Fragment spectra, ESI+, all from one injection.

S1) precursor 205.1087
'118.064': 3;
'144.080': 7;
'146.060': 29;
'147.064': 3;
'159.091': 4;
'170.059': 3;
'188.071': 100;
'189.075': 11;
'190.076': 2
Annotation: The ion is best explained as C10H13N4O+. Elutes at 1.4 min.

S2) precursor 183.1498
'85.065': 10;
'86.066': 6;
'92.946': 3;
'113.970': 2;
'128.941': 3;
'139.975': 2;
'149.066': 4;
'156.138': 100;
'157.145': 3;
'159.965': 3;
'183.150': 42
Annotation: Likely formula C10H18N2O ([M+H]+, ion C10H19N2O+). Elutes at 3.0 min.

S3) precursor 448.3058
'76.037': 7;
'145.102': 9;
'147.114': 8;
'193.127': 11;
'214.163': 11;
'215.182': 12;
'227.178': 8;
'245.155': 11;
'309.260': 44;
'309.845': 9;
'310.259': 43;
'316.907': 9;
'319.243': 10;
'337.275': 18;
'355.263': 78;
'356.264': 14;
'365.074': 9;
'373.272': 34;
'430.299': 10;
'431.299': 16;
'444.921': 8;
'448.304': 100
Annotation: Ion formula C26H42NO5+; adduct and structure open. Class: Steroids and steroid derivatives. Elutes at 3.6 min.
Possible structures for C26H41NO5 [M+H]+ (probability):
0.06 7-oxo-glycolithocholate, CC(CCC(=O)NCC(=O)O)C1CCC2C3C(=O)CC4CC(O)CCC4(C)C3CCC12C
0.05 CC(CCC(=O)NCC(=O)O)C1CCC2C3CCC4CC(O)CCC4(C)C3CC(=O)C12C (in silico)
0.89 none of these

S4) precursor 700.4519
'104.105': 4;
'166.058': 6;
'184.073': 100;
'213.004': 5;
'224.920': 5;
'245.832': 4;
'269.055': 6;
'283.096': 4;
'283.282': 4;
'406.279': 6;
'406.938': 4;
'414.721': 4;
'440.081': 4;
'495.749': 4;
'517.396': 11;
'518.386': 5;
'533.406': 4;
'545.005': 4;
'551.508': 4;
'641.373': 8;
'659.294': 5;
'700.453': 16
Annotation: Ion formula C35H68NNaO9P+; adduct and structure open. Class: Glycerophospholipids. This ion alone may not settle the call. Elutes at 5.3 min.

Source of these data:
Organism or sample type: Homo sapiens
Acquired on: maXis
Preparation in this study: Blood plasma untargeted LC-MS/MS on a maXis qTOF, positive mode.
Run details: treatment: probe drugs (omeprazole, dextromethorphan, caffeine, midazolam); time: 480 min after dosing; material: blood plasma; clinical group: before antibiotics
Data set: INN - Drug Metabolism Blood
Repository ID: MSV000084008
